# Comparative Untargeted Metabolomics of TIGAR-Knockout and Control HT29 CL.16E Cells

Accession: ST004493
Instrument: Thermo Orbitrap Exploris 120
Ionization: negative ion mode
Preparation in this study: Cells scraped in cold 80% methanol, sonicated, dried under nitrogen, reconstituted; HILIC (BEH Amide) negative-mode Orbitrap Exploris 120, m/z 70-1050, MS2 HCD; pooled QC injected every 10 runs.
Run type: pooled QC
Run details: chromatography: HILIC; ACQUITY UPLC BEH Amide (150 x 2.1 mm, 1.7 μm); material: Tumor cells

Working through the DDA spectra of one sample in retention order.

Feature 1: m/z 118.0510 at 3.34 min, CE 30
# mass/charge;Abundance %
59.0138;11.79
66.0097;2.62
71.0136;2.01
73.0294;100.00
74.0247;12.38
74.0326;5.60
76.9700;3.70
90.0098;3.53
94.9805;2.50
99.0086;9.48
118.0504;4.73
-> Composition C4H8NO3-; not identified further.
Assigned peaks: 118.0504 precursor; 74.0247 C2H4NO2- (C2H4O lost); 73.0294 C3H5O2- (CH3NO lost); 59.0138 C2H3O2- (C2H5NO lost)

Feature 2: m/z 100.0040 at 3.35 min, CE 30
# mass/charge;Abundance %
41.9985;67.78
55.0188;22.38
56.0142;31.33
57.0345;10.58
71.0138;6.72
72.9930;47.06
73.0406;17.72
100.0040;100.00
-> C3H2NO3-; most likely C3H3NO3 as [M-H]-. No structure assigned.
Assigned peaks: 100.0040 precursor; 72.9930 C2HO3- (HCN lost); 56.0142 C2H2NO- (CO2 lost); 41.9985 CNO- (C2H2O2 lost)
Structure candidates for C3H3NO3 [M-H]-, most likely first: 2,4-Oxazolidinedione, O=C1COC(=O)N1 7%; 1,3-oxazolidine-2,5-dione, O=C1CNC(=O)O1 6%; 3-oxoaziridine-2-carboxylic acid, O=C(O)C1NC1=O 6%; O=c1cc(O)[nH]o1 (in silico) 4%; not listed 77%

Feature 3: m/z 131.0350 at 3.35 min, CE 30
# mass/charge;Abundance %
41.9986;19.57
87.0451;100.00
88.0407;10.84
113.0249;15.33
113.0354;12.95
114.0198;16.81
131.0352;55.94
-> Composition C5H7O4-; not identified further.
Assigned peaks: 131.0352 precursor; 113.0249 C5H5O3- (H2O lost); 87.0451 C4H7O2- (CO2 lost)

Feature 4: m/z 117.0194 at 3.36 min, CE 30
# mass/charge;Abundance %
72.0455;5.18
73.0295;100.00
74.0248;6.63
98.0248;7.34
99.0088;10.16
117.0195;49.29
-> Composition C4H5O4-; not identified further.
Assigned peaks: 117.0195 precursor; 99.0088 C4H3O3- (H2O lost); 73.0295 C3H5O2- (CO2 lost)

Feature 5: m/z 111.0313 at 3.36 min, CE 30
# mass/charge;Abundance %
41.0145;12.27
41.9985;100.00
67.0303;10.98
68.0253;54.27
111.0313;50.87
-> Composition C3H3N4O-; not identified further.
Assigned peaks: 111.0313 precursor; 41.9985 CNO- (C2H3N3 lost)

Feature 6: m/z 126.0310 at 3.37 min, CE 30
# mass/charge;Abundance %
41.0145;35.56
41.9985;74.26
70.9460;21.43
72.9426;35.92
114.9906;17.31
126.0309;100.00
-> C4H4N3O2-; most likely C4H5N3O2 as [M-H]-. No structure assigned.
Assigned peaks: 126.0309 precursor; 41.9985 CNO- (C3H4N2O lost)
Structure candidates for C4H5N3O2 [M-H]-, most likely first: 5-Aminouracil, Nc1c[nH]c(=O)[nH]c1=O 19%; 6-Azathymine, Cc1n[nH]c(=O)[nH]c1=O 7%; 6-amino-1H-pyrimidine-2,4-dione, Nc1cc(=O)[nH]c(=O)[nH]1 4%; not listed 70%

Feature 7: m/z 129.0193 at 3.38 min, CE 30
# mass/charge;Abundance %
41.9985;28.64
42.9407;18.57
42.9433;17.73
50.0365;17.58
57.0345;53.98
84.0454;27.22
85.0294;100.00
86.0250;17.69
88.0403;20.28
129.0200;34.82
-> C5H5O4-; most likely C5H6O4 as [M-H]-. No structure assigned.
Assigned peaks: 129.0200 precursor; 85.0294 C4H5O2- (CO2 lost); 57.0345 C3H5O- (C2O3 lost)
Structure candidates for C5H6O4 [M-H]-, most likely first: Acetylpyruvic acid, CC(=O)CC(=O)C(=O)O 27%; Itaconic acid, C=C(CC(=O)O)C(=O)O 14%; O=C1CCC(C(=O)O)O1 7%; 2,5-dioxopentanoic acid, O=CCCC(=O)C(=O)O 7%; not listed 45%

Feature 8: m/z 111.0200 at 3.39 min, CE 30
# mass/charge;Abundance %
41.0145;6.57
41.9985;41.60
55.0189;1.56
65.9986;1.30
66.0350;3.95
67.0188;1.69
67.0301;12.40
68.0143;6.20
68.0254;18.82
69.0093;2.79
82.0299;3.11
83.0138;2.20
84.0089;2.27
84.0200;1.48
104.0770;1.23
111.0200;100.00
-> C4H3N2O2-; most likely C4H4N2O2 as [M-H]-. No structure assigned.
Assigned peaks: 111.0200 precursor; 84.0089 C3H2NO2- (HCN lost); 69.0093 C2HN2O- (C2H2O lost); 68.0143 C3H2NO- (HNCO lost); 67.0301 C3H3N2- (CO2 lost); 41.9985 CNO- (C3H3NO lost)
Structure candidates for C4H4N2O2 [M-H]-, most likely first: Uracil, O=c1cc[nH]c(=O)[nH]1 10%; 4-hydroxy-1H-pyrimidin-6-one, O=c1cc(O)nc[nH]1 10%; not listed 80%

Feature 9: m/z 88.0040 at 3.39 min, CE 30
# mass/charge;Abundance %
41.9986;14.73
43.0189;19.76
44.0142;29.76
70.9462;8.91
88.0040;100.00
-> Composition C2H2NO3-; not identified further.
Assigned peaks: 88.0040 precursor; 44.0142 CH2NO- (CO2 lost); 41.9986 CNO- (CH2O2 lost)

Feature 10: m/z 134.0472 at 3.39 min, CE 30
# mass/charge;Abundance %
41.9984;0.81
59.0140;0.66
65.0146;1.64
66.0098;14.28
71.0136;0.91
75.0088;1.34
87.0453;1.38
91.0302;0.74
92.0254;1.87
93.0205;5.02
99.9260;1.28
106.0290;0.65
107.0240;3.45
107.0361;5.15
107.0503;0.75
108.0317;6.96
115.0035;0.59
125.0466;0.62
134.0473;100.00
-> Composition C5H4N5-; not identified further.
Assigned peaks: 134.0473 precursor; 107.0361 C4H3N4- (HCN lost); 92.0254 C4H2N3- (CH2N2 lost); 65.0146 C3HN2- (C2H3N3 lost)

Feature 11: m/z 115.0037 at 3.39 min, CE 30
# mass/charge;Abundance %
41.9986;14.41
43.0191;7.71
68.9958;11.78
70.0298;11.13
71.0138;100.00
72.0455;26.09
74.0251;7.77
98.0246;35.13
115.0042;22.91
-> Composition C4H3O4-; not identified further.
Assigned peaks: 115.0042 precursor; 71.0138 C3H3O2- (CO2 lost); 43.0191 C2H3O- (C2O3 lost)

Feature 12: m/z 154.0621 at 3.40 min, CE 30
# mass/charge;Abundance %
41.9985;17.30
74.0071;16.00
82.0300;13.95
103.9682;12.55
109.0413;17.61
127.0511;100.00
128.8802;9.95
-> Composition C6H8N3O2-; not identified further.
Assigned peaks: 127.0511 C5H7N2O2- (HCN lost); 109.0413 C5H5N2O- (CH3NO lost); 82.0300 C4H4NO- (C2H4N2O lost); 41.9985 CNO-

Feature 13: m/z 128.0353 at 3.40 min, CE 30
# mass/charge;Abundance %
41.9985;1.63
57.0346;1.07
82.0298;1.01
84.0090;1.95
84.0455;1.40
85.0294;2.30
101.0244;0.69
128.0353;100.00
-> Composition C5H6NO3-; not identified further.
Assigned peaks: 128.0353 precursor; 101.0244 C4H5O3- (HCN lost); 85.0294 C4H5O2- (HNCO lost); 84.0455 C4H6NO- (CO2 lost); 84.0090 C3H2NO2- (C2H4O lost); 82.0298 C4H4NO- (CH2O2 lost); 57.0346 C3H5O- (C2HNO2 lost); 41.9985 CNO- (C4H6O2 lost)

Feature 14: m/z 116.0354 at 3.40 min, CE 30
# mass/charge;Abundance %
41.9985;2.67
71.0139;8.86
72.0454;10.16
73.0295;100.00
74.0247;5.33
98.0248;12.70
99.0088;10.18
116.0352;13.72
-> C4H6NO3-; most likely C4H7NO3 as [M-H]-. No structure assigned.
Assigned peaks: 116.0352 precursor; 99.0088 C4H3O3- (NH3 lost); 98.0248 C4H4NO2- (H2O lost); 74.0247 C2H4NO2- (C2H2O lost); 73.0295 C3H5O2- (HNCO lost); 72.0454 C3H6NO- (CO2 lost); 71.0139 C3H3O2- (CH3NO lost)
Structure candidates for C4H7NO3 [M-H]-, most likely first: Succinamic acid, NC(=O)CCC(=O)O 20%; not listed 80%

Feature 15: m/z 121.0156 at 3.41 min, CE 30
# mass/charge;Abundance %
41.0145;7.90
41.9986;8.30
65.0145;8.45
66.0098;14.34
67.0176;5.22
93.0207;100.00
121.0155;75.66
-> Composition C4HN4O-; not identified further.
Assigned peaks: 121.0155 precursor; 65.0145 C3HN2- (CN2O lost)

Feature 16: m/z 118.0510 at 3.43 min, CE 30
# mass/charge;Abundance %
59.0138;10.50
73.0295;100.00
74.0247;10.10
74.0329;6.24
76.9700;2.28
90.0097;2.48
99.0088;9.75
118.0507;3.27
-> Composition C4H8NO3-; not identified further.
Assigned peaks: 118.0507 precursor; 74.0247 C2H4NO2- (C2H4O lost); 73.0295 C3H5O2- (CH3NO lost); 59.0138 C2H3O2- (C2H5NO lost)

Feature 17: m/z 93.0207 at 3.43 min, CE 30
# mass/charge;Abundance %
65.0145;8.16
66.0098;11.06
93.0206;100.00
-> C3HN4-; most likely C3H2N4 as [M-H]-. No structure assigned.
Structure candidates for C3H2N4 [M-H]-, most likely first: 2H-triazole-4-carbonitrile, N#Cc1cn[nH]n1 13%; hydrazonomalononitrile, N#CC(C#N)=NN 10%; 1H-1,2,4-triazole-5-carbonitrile, N#Cc1ncn[nH]1 9%; not listed 68%

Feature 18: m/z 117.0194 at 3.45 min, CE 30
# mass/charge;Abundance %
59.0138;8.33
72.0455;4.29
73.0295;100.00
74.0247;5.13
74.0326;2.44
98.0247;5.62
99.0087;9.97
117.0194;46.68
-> Composition C4H5O4-; not identified further.
Assigned peaks: 117.0194 precursor; 99.0087 C4H3O3- (H2O lost); 73.0295 C3H5O2- (CO2 lost); 59.0138 C2H3O2- (C2H2O2 lost)

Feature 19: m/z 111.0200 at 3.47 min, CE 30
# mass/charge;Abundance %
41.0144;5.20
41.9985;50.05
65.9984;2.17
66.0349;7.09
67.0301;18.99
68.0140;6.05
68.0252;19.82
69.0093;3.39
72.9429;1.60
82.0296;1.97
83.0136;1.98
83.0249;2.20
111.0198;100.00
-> C4H3N2O2-; most likely C4H4N2O2 as [M-H]-. No structure assigned.
Assigned peaks: 111.0198 precursor; 83.0249 C3H3N2O- (CO lost); 69.0093 C2HN2O- (C2H2O lost); 68.0140 C3H2NO- (HNCO lost); 67.0301 C3H3N2- (CO2 lost); 65.9984 C3NO- (CH3NO lost); 41.9985 CNO- (C3H3NO lost)
Structure candidates for C4H4N2O2 [M-H]-, most likely first: Uracil, O=c1cc[nH]c(=O)[nH]1 19%; 4-hydroxy-1H-pyrimidin-6-one, O=c1cc(O)nc[nH]1 11%; not listed 70%

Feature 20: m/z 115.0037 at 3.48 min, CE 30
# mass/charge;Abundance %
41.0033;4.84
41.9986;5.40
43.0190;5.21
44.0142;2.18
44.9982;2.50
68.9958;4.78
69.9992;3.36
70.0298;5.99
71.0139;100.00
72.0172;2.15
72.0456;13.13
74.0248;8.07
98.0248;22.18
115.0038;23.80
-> Composition C4H3O4-; not identified further.
Assigned peaks: 115.0038 precursor; 71.0139 C3H3O2- (CO2 lost); 43.0190 C2H3O- (C2O3 lost); 41.0033 C2HO- (C2H2O3 lost)
